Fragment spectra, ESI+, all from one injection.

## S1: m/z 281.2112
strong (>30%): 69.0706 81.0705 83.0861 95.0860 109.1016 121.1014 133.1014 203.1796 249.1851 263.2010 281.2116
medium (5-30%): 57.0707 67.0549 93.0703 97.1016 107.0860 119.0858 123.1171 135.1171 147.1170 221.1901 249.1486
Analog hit: Methyl jasmonate | CCC=CCC1C(=O)CCC1CC(=O)OC | [M+H]+ | delta +56.0626 | +C4H8. That gives C17H28O3 ([M+H]+). The link is tentative. Observed at 629 s.
Annotated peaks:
- 57.0707 C4H9+
- 67.0549 C5H7+
- 69.0706 C5H9+
- 81.0705 C6H9+
- 83.0861 C6H11+
- 93.0703 C7H9+
- 95.0860 C7H11+
- 107.0860 C8H11+
- 109.1016 C8H13+
- 119.0858 C9H11+
- 121.1014 C9H13+
- 123.1171 C9H15+
- 133.1014 C10H13+
- 135.1171 C10H15+
- 147.1170 C11H15+
- 203.1796 C15H23+ loss of C2H6O3
- 221.1901 C15H25O+ loss of C2H4O2
- 249.1851 C16H25O2+ loss of CH4O
- 263.2010 C17H27O2+ loss of H2O
- 281.2116 C17H29O3+ (precursor)

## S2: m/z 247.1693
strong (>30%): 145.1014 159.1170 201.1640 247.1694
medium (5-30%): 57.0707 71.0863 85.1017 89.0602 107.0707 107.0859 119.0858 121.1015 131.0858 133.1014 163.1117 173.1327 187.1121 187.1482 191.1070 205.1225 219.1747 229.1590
The ion is C16H23O2+. Observed at 617 s.
Annotated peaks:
- 57.0707 C4H9+
- 71.0863 C5H11+
- 85.1017 C6H13+
- 107.0859 C8H11+
- 119.0858 C9H11+
- 121.1015 C9H13+
- 131.0858 C10H11+
- 133.1014 C10H13+
- 145.1014 C11H13+
- 159.1170 C12H15+ loss of C4H8O2
- 163.1117 C11H15O+ loss of C5H8O
- 173.1327 C13H17+ loss of C3H6O2
- 187.1121 C13H15O+ loss of C3H8O
- 187.1482 C14H19+ loss of C2H4O2
- 191.1070 C12H15O2+ loss of C4H8
- 201.1640 C15H21+ loss of CH2O2
- 205.1225 C13H17O2+ loss of C3H6
- 219.1747 C15H23O+ loss of CO
- 229.1590 C16H21O+ loss of H2O
- 247.1694 C16H23O2+ (precursor)

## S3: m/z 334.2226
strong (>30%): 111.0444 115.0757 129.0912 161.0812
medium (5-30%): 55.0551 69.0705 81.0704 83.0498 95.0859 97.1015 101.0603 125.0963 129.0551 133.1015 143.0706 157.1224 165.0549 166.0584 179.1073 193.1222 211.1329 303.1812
Ion C16H32NO6+, likely [M+NH4]+ of C16H28O6; structure open. Observed at 585 s.
Annotated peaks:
- 55.0551 C4H7+
- 69.0705 C5H9+
- 81.0704 C6H9+
- 83.0498 C5H7O+
- 95.0859 C7H11+
- 97.1015 C7H13+
- 101.0603 C5H9O2+
- 111.0444 C6H7O2+
- 115.0757 C6H11O2+
- 125.0963 C8H13O+
- 129.0551 C6H9O3+
- 129.0912 C7H13O2+
- 133.1015 C10H13+
- 143.0706 C7H11O3+
- 157.1224 C9H17O2+
- 161.0812 C7H13O4+
- 165.0549 C9H9O3+
- 179.1073 C11H15O2+
- 303.1812 C15H27O6+ loss of CH5N

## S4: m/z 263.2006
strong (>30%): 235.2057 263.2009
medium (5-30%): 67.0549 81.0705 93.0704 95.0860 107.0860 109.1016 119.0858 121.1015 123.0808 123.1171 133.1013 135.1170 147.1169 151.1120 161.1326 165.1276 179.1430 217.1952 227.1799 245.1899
The ion is C17H27O2+. Observed at 638 s.
Annotated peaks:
- 67.0549 C5H7+
- 81.0705 C6H9+
- 93.0704 C7H9+
- 95.0860 C7H11+
- 107.0860 C8H11+
- 109.1016 C8H13+
- 119.0858 C9H11+
- 121.1015 C9H13+
- 123.0808 C8H11O+
- 123.1171 C9H15+
- 133.1013 C10H13+
- 135.1170 C10H15+
- 147.1169 C11H15+
- 151.1120 C10H15O+
- 161.1326 C12H17+
- 165.1276 C11H17O+ loss of C6H10O
- 179.1430 C12H19O+ loss of C5H8O
- 217.1952 C16H25+ loss of CH2O2
- 227.1799 C17H23+ loss of 2 H2O
- 235.2057 C16H27O+ loss of CO
- 245.1899 C17H25O+ loss of H2O
- 263.2009 C17H27O2+ (precursor)

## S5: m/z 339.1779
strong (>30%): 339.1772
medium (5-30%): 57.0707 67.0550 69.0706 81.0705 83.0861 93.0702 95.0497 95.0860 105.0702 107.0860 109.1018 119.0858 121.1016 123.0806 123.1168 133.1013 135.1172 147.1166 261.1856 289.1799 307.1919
The ion is C16H28NaO6+. This ion alone may not settle the call. Observed at 586 s.
Annotated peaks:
- 57.0707 C4H9+
- 67.0550 C5H7+
- 69.0706 C5H9+
- 81.0705 C6H9+
- 83.0861 C6H11+
- 93.0702 C7H9+
- 95.0497 C6H7O+
- 95.0860 C7H11+
- 105.0702 C8H9+
- 107.0860 C8H11+
- 109.1018 C8H13+
- 119.0858 C9H11+
- 121.1016 C9H13+
- 123.0806 C8H11O+
- 123.1168 C9H15+
- 133.1013 C10H13+
- 135.1172 C10H15+
- 147.1166 C11H15+
- 339.1772 C16H28NaO6+ (precursor)

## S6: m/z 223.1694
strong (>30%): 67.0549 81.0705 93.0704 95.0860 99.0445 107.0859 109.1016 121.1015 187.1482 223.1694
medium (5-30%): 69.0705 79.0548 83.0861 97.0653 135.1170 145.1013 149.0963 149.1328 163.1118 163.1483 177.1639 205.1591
The ion is C14H23O2+. Observed at 606 s.
Annotated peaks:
- 67.0549 C5H7+
- 69.0705 C5H9+
- 79.0548 C6H7+
- 81.0705 C6H9+
- 83.0861 C6H11+
- 93.0704 C7H9+
- 95.0860 C7H11+
- 97.0653 C6H9O+
- 99.0445 C5H7O2+
- 107.0859 C8H11+
- 109.1016 C8H13+
- 121.1015 C9H13+
- 135.1170 C10H15+ loss of C4H8O2
- 145.1013 C11H13+ loss of C3H10O2
- 149.0963 C10H13O+ loss of C4H10O
- 149.1328 C11H17+ loss of C3H6O2
- 163.1118 C11H15O+ loss of C3H8O
- 163.1483 C12H19+ loss of C2H4O2
- 177.1639 C13H21+ loss of CH2O2
- 187.1482 C14H19+ loss of 2 H2O
- 205.1591 C14H21O+ loss of H2O
- 223.1694 C14H23O2+ (precursor)

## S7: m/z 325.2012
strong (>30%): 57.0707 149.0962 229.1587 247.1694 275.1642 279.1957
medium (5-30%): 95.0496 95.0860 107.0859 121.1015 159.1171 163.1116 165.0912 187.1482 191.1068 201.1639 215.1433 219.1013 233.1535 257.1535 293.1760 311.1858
Ion C18H29O5+, likely [M+H]+ of C18H28O5; structure open. Observed at 591 s.
Annotated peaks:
- 57.0707 C4H9+
- 95.0496 C6H7O+
- 95.0860 C7H11+
- 107.0859 C8H11+
- 121.1015 C9H13+
- 149.0962 C10H13O+
- 159.1171 C12H15+
- 163.1116 C11H15O+
- 165.0912 C10H13O2+
- 187.1482 C14H19+
- 191.1068 C12H15O2+
- 201.1639 C15H21+
- 215.1433 C15H19O+
- 229.1587 C16H21O+ loss of C2H8O4
- 233.1535 C15H21O2+ loss of C3H8O3
- 247.1694 C16H23O2+ loss of C2H6O3
- 275.1642 C17H23O3+ loss of CH6O2
- 279.1957 C17H27O3+ loss of CH2O2
- 293.1760 C17H25O4+ loss of CH4O
- 311.1858 C17H27O5+ loss of CH2

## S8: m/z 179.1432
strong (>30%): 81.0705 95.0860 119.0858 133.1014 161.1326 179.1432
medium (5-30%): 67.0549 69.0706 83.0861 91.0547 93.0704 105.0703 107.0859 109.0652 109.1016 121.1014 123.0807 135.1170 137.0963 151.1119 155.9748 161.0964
The ion is C12H19O+. Observed at 601 s.
Annotated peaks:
- 67.0549 C5H7+
- 69.0706 C5H9+
- 81.0705 C6H9+ loss of C6H10O
- 83.0861 C6H11+ loss of C6H8O
- 91.0547 C7H7+ loss of C5H12O
- 93.0704 C7H9+ loss of C5H10O
- 95.0860 C7H11+ loss of C5H8O
- 105.0703 C8H9+ loss of C4H10O
- 107.0859 C8H11+ loss of C4H8O
- 109.0652 C7H9O+ loss of C5H10
- 109.1016 C8H13+ loss of C4H6O
- 119.0858 C9H11+ loss of C3H8O
- 121.1014 C9H13+ loss of C3H6O
- 123.0807 C8H11O+ loss of C4H8
- 133.1014 C10H13+ loss of C2H6O
- 135.1170 C10H15+ loss of C2H4O
- 137.0963 C9H13O+ loss of C3H6
- 151.1119 C10H15O+ loss of C2H4
- 161.1326 C12H17+ loss of H2O
- 179.1432 C12H19O+ (precursor)

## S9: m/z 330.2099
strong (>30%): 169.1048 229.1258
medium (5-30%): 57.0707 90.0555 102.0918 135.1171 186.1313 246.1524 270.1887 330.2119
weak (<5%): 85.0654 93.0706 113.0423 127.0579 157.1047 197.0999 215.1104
Ion C17H32NO3S+, likely [M+H]+ of C17H31NO3S; structure open. Likely class: Carboxylic acids and derivatives. Observed at 627 s.
Annotated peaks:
- 57.0707 C4H9+
- 85.0654 C5H9O+
- 90.0555 C3H8NO2+
- 102.0918 C5H12NO+
- 127.0579 C7H11S+
- 135.1171 C10H15+
- 169.1048 C10H17S+
- 186.1313 C10H20NS+
- 215.1104 C11H19O2S+
- 229.1258 C12H21O2S+
- 246.1524 C12H24NO2S+ loss of C5H8O
- 270.1887 C15H28NOS+ loss of C2H4O2
- 330.2119 C17H32NO3S+ (precursor)

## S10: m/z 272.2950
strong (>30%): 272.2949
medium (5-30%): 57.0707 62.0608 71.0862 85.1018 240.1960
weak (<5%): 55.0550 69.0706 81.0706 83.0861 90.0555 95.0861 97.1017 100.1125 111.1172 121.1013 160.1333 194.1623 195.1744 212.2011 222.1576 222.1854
Ion C17H38NO+, likely [M+H]+ of C17H37NO; structure open. Observed at 583 s.
Annotated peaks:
- 55.0550 C4H7+
- 57.0707 C4H9+
- 62.0608 C2H8NO+
- 69.0706 C5H9+
- 71.0862 C5H11+
- 81.0706 C6H9+
- 83.0861 C6H11+
- 85.1018 C6H13+
- 95.0861 C7H11+
- 97.1017 C7H13+
- 100.1125 C6H14N+
- 111.1172 C8H15+
- 272.2949 C17H38NO+ (precursor)

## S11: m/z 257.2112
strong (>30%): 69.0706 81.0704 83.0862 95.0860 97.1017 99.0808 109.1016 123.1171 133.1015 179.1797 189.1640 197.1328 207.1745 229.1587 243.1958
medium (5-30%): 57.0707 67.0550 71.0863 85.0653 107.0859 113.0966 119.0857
Ion C15H29O3+, likely [M+H]+ of C15H28O3; structure open. Observed at 637 s.
Annotated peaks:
- 57.0707 C4H9+
- 67.0550 C5H7+
- 69.0706 C5H9+
- 71.0863 C5H11+
- 81.0704 C6H9+
- 83.0862 C6H11+
- 85.0653 C5H9O+
- 95.0860 C7H11+
- 97.1017 C7H13+
- 99.0808 C6H11O+
- 107.0859 C8H11+
- 109.1016 C8H13+
- 113.0966 C7H13O+
- 119.0857 C9H11+
- 123.1171 C9H15+
- 133.1015 C10H13+
- 179.1797 C13H23+ loss of C2H6O3
- 189.1640 C14H21+ loss of CH8O3
- 207.1745 C14H23O+ loss of CH6O2
- 243.1958 C14H27O3+ loss of CH2
Structure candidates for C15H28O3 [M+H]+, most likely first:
- methyl 12-oxotetradecanoate, CCC(=O)CCCCCCCCCCC(=O)OC 0.15
- not listed 0.85

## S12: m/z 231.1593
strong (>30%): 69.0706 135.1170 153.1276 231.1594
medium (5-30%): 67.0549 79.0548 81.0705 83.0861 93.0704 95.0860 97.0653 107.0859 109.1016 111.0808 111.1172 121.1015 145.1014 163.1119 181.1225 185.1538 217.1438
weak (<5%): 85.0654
The ion is C12H23O4+. Observed at 602 s.
Annotated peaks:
- 67.0549 C5H7+
- 69.0706 C5H9+
- 79.0548 C6H7+
- 81.0705 C6H9+
- 83.0861 C6H11+
- 85.0654 C5H9O+
- 93.0704 C7H9+
- 95.0860 C7H11+
- 97.0653 C6H9O+
- 107.0859 C8H11+
- 109.1016 C8H13+
- 111.0808 C7H11O+
- 111.1172 C8H15+
- 121.1015 C9H13+
- 135.1170 C10H15+ loss of C2H8O4
- 145.1014 C11H13+ loss of CH10O4
- 153.1276 C10H17O+ loss of C2H6O3
- 163.1119 C11H15O+ loss of CH8O3
- 181.1225 C11H17O2+ loss of CH6O2
- 185.1538 C11H21O2+ loss of CH2O2
- 217.1438 C11H21O4+ loss of CH2
- 231.1594 C12H23O4+ (precursor)

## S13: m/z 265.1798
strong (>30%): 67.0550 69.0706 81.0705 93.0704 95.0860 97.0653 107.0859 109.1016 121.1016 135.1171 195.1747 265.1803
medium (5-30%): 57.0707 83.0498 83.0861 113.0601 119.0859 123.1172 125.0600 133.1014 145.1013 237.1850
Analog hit: 2-Methyl-6-methylidene-9-propan-2-yl-11-oxatricyclo[6.2.1.01,5]undecan-8-ol | C=C1CC2(O)OC3(CC2C(C)C)C(C)CCC13 | [M+H-H2O]+ | delta +46.0055 | +CH2O2. Ion formula C16H25O3+. The link is tentative. Observed at 626 s.
Annotated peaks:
- 57.0707 C4H9+
- 67.0550 C5H7+
- 69.0706 C5H9+
- 81.0705 C6H9+
- 83.0498 C5H7O+
- 83.0861 C6H11+
- 93.0704 C7H9+
- 95.0860 C7H11+
- 97.0653 C6H9O+
- 107.0859 C8H11+
- 109.1016 C8H13+
- 113.0601 C6H9O2+
- 119.0859 C9H11+
- 121.1016 C9H13+
- 123.1172 C9H15+
- 125.0600 C7H9O2+
- 133.1014 C10H13+
- 135.1171 C10H15+
- 145.1013 C11H13+
- 237.1850 C15H25O2+ loss of CO
- 265.1803 C16H25O3+ (precursor)

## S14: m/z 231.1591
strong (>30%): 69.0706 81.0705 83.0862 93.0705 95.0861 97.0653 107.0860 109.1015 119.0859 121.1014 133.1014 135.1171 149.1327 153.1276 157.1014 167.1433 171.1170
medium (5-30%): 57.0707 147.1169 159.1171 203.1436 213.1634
The ion is C12H23O4+. Possibly formed in the source. Observed at 626 s.
Annotated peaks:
- 57.0707 C4H9+
- 69.0706 C5H9+
- 81.0705 C6H9+
- 83.0862 C6H11+
- 93.0705 C7H9+
- 95.0861 C7H11+
- 97.0653 C6H9O+
- 107.0860 C8H11+
- 109.1015 C8H13+
- 119.0859 C9H11+
- 121.1014 C9H13+
- 133.1014 C10H13+ loss of C2H10O4
- 135.1171 C10H15+ loss of C2H8O4
- 147.1169 C11H15+ loss of CH8O4
- 149.1327 C11H17+ loss of CH6O4
- 153.1276 C10H17O+ loss of C2H6O3
- 159.1171 C12H15+ loss of H8O4
- 167.1433 C11H19O+ loss of CH2O2 + H2O

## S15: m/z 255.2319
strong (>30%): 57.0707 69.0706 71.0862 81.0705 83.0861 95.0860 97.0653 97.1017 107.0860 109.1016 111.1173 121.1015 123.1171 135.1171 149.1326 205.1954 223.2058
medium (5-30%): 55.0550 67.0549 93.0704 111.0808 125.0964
The ion is C16H31O2+. Likely class: Fatty Acyls. Observed at 640 s.
Annotated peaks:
- 55.0550 C4H7+
- 57.0707 C4H9+
- 67.0549 C5H7+
- 69.0706 C5H9+
- 71.0862 C5H11+
- 81.0705 C6H9+
- 83.0861 C6H11+
- 93.0704 C7H9+
- 95.0860 C7H11+
- 97.0653 C6H9O+
- 97.1017 C7H13+
- 107.0860 C8H11+
- 109.1016 C8H13+
- 111.0808 C7H11O+
- 111.1173 C8H15+
- 121.1015 C9H13+
- 123.1171 C9H15+
- 125.0964 C8H13O+
- 135.1171 C10H15+
- 205.1954 C15H25+ loss of CH6O2
- 223.2058 C15H27O+ loss of CH4O
Structure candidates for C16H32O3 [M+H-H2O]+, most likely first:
- methyl 10-hydroxypentadecanoate, CCCCCC(O)CCCCCCCCC(=O)OC 0.06
- methyl 8-hydroxypentadecanoate, CCCCCCCC(O)CCCCCCC(=O)OC 0.05
- methyl 7-hydroxypentadecanoate, CCCCCCCCC(O)CCCCCC(=O)OC 0.05
- methyl 9-hydroxypentadecanoate, CCCCCCC(O)CCCCCCCC(=O)OC 0.05
- not listed 0.79

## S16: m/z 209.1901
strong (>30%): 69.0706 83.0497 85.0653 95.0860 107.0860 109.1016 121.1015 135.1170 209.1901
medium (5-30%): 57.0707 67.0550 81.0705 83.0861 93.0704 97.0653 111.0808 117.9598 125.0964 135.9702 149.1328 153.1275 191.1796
The ion is C14H25O+. Likely class: Fatty Acyls. Observed at 634 s.
Annotated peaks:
- 57.0707 C4H9+
- 67.0550 C5H7+
- 69.0706 C5H9+
- 81.0705 C6H9+
- 83.0497 C5H7O+
- 83.0861 C6H11+
- 85.0653 C5H9O+
- 93.0704 C7H9+
- 95.0860 C7H11+
- 97.0653 C6H9O+
- 107.0860 C8H11+
- 109.1016 C8H13+
- 111.0808 C7H11O+ loss of C7H14
- 121.1015 C9H13+ loss of C5H12O
- 125.0964 C8H13O+ loss of C6H12
- 135.1170 C10H15+ loss of C4H10O
- 149.1328 C11H17+ loss of C3H8O
- 153.1275 C10H17O+ loss of C4H8
- 191.1796 C14H23+ loss of H2O
- 209.1901 C14H25O+ (precursor)

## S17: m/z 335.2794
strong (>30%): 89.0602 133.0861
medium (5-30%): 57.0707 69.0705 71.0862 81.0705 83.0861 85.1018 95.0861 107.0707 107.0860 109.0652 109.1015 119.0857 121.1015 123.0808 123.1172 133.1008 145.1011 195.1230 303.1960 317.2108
Ion C18H39O5+, likely [M+H]+ of C18H38O5; structure open. Likely class: Organooxygen compounds. Observed at 618 s.
Annotated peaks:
- 57.0707 C4H9+
- 69.0705 C5H9+
- 71.0862 C5H11+
- 81.0705 C6H9+
- 83.0861 C6H11+
- 85.1018 C6H13+
- 95.0861 C7H11+
- 107.0707 C4H11O3+
- 107.0860 C8H11+
- 109.0652 C7H9O+
- 109.1015 C8H13+
- 119.0857 C9H11+
- 121.1015 C9H13+
- 123.0808 C8H11O+
- 123.1172 C9H15+
- 133.1008 C10H13+
- 145.1011 C11H13+
- 195.1230 C8H19O5+
Structure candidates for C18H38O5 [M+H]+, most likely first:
- 2-[2-[2-(2-decoxyethoxy)ethoxy]ethoxy]ethanol, CCCCCCCCCCOCCOCCOCCOCCO 0.27
- not listed 0.73

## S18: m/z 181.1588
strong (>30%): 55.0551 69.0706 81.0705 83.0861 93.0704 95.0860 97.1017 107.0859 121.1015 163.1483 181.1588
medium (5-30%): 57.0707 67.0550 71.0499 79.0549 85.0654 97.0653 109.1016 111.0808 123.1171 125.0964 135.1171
The ion is C12H21O+. Observed at 584 s.
Annotated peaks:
- 55.0551 C4H7+
- 57.0707 C4H9+
- 67.0550 C5H7+
- 69.0706 C5H9+
- 71.0499 C4H7O+
- 79.0549 C6H7+
- 81.0705 C6H9+
- 83.0861 C6H11+ loss of C6H10O
- 85.0654 C5H9O+ loss of C7H12
- 93.0704 C7H9+ loss of C5H12O
- 95.0860 C7H11+ loss of C5H10O
- 97.0653 C6H9O+ loss of C6H12
- 97.1017 C7H13+ loss of C5H8O
- 107.0859 C8H11+ loss of C4H10O
- 109.1016 C8H13+ loss of C4H8O
- 111.0808 C7H11O+ loss of C5H10
- 121.1015 C9H13+ loss of C3H8O
- 123.1171 C9H15+ loss of C3H6O
- 125.0964 C8H13O+ loss of C4H8
- 135.1171 C10H15+ loss of C2H6O
- 163.1483 C12H19+ loss of H2O
- 181.1588 C12H21O+ (precursor)

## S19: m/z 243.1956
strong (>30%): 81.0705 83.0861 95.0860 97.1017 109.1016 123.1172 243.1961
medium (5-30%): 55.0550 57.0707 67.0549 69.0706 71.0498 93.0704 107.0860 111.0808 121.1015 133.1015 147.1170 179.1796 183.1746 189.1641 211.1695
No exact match. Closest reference: FA 18:2;O ([M+H]+ 297.2424), shifted by -54.0470 (-C4H6). That gives C14H26O3 ([M+H]+). The scaffold is a hypothesis. Observed at 630 s.
Annotated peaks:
- 55.0550 C4H7+
- 57.0707 C4H9+
- 67.0549 C5H7+
- 69.0706 C5H9+
- 71.0498 C4H7O+
- 81.0705 C6H9+
- 83.0861 C6H11+
- 93.0704 C7H9+
- 95.0860 C7H11+
- 97.1017 C7H13+
- 107.0860 C8H11+
- 109.1016 C8H13+
- 111.0808 C7H11O+
- 121.1015 C9H13+
- 123.1172 C9H15+
- 133.1015 C10H13+
- 147.1170 C11H15+ loss of C3H12O3
- 189.1641 C14H21+ loss of 3 H2O
- 243.1961 C14H27O3+ (precursor)

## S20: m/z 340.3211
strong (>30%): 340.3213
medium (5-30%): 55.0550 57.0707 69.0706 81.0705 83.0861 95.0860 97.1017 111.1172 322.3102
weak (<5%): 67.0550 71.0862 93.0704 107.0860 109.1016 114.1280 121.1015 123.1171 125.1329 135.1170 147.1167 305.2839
The ion is C21H42NO2+. Observed at 615 s.
Annotated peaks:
- 55.0550 C4H7+
- 57.0707 C4H9+
- 67.0550 C5H7+
- 69.0706 C5H9+
- 71.0862 C5H11+
- 81.0705 C6H9+
- 83.0861 C6H11+
- 93.0704 C7H9+
- 95.0860 C7H11+
- 97.1017 C7H13+
- 107.0860 C8H11+
- 109.1016 C8H13+
- 111.1172 C8H15+
- 121.1015 C9H13+
- 123.1171 C9H15+
- 125.1329 C9H17+
- 135.1170 C10H15+
- 147.1167 C11H15+
- 340.3213 C21H42NO2+ (precursor)

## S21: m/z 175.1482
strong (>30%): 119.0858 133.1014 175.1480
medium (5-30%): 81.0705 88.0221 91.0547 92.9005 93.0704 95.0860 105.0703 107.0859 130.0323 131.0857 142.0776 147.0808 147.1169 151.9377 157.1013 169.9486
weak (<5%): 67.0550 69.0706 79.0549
The ion is C13H19+. Observed at 609 s.
Annotated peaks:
- 67.0550 C5H7+
- 69.0706 C5H9+
- 79.0549 C6H7+ loss of C7H12
- 81.0705 C6H9+ loss of C7H10
- 91.0547 C7H7+ loss of C6H12
- 93.0704 C7H9+ loss of C6H10
- 95.0860 C7H11+ loss of C6H8
- 105.0703 C8H9+ loss of C5H10
- 107.0859 C8H11+ loss of C5H8
- 119.0858 C9H11+ loss of C4H8
- 131.0857 C10H11+ loss of C3H8
- 133.1014 C10H13+ loss of C3H6
- 147.1169 C11H15+ loss of C2H4
- 175.1480 C13H19+ (precursor)
Structure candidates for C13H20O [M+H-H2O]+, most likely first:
- 2,5,5-trimethyl-1,3,6,7-tetrahydronaphthalen-2-ol, CC1(O)CC=C2C(=CCCC2(C)C)C1 0.12
- CC1=CC2=CC(O)CC(C)(C)C2CC1 (in silico) 0.03
- not listed 0.85

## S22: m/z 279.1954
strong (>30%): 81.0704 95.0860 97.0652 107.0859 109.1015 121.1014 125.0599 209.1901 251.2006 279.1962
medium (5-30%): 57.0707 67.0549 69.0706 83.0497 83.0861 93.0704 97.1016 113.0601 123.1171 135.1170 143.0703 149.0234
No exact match. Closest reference: FA 18:4 ([M+H]+ 277.2162), shifted by +1.9793 (+O -CH2). So [M+H]+ of C17H26O3. The formula is firmer than the structure. Observed at 642 s.
Annotated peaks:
- 57.0707 C4H9+
- 67.0549 C5H7+
- 69.0706 C5H9+
- 81.0704 C6H9+
- 83.0497 C5H7O+
- 83.0861 C6H11+
- 93.0704 C7H9+
- 95.0860 C7H11+
- 97.0652 C6H9O+
- 107.0859 C8H11+
- 109.1015 C8H13+
- 113.0601 C6H9O2+
- 121.1014 C9H13+
- 123.1171 C9H15+
- 125.0599 C7H9O2+
- 135.1170 C10H15+
- 279.1962 C17H27O3+ (precursor)

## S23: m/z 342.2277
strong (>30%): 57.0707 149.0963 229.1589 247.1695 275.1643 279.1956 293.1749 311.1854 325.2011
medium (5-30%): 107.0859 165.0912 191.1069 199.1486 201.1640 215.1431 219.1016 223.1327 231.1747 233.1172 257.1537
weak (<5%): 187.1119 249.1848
Ion C18H32NO5+, likely [M+NH4]+ of C18H28O5; structure open. Observed at 590 s.
Annotated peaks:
- 57.0707 C4H9+
- 107.0859 C8H11+
- 149.0963 C10H13O+
- 165.0912 C10H13O2+
- 187.1119 C13H15O+
- 199.1486 C15H19+
- 201.1640 C15H21+
- 215.1431 C15H19O+
- 229.1589 C16H21O+
- 231.1747 C16H23O+
- 247.1695 C16H23O2+ loss of C2H9NO3
- 257.1537 C17H21O2+ loss of CH11NO3
- 275.1643 C17H23O3+ loss of CH9NO2
- 279.1956 C17H27O3+ loss of CH5NO2
- 293.1749 C17H25O4+ loss of CH7NO

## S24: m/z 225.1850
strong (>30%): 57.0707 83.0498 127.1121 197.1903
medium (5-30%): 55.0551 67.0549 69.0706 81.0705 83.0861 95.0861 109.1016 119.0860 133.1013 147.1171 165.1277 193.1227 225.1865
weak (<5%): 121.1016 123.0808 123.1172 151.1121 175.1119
The ion is C14H25O2+. Observed at 599 s.
Annotated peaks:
- 55.0551 C4H7+
- 57.0707 C4H9+
- 67.0549 C5H7+
- 69.0706 C5H9+
- 81.0705 C6H9+
- 83.0498 C5H7O+
- 83.0861 C6H11+
- 95.0861 C7H11+
- 109.1016 C8H13+
- 119.0860 C9H11+
- 123.0808 C8H11O+
- 123.1172 C9H15+
- 127.1121 C8H15O+ loss of C6H10O
- 147.1171 C11H15+ loss of C3H10O2
- 151.1121 C10H15O+ loss of C4H10O
- 165.1277 C11H17O+ loss of C3H8O
- 197.1903 C13H25O+ loss of CO
- 225.1865 C14H25O2+ (precursor)

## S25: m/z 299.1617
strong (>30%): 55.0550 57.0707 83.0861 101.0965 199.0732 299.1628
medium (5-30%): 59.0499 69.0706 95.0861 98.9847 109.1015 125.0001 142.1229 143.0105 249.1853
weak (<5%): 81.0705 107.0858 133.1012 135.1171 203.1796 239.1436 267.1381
The ion is C12H28O6P+. Likely class: Organic phosphoric acids and derivatives. Observed at 626 s.
Annotated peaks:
- 55.0550 C4H7+
- 57.0707 C4H9+
- 59.0499 C3H7O+
- 69.0706 C5H9+
- 81.0705 C6H9+
- 83.0861 C6H11+
- 95.0861 C7H11+
- 98.9847 H4O4P+
- 101.0965 C6H13O+
- 107.0858 C8H11+
- 109.1015 C8H13+
- 125.0001 C2H6O4P+
- 133.1012 C10H13+
- 135.1171 C10H15+
- 143.0105 C2H8O5P+
- 199.0732 C6H16O5P+
- 299.1628 C12H28O6P+ (precursor)

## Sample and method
Source given for the study: environmental samples
Extract: PPL solid-phase extraction
Method: laboratory 7
Material: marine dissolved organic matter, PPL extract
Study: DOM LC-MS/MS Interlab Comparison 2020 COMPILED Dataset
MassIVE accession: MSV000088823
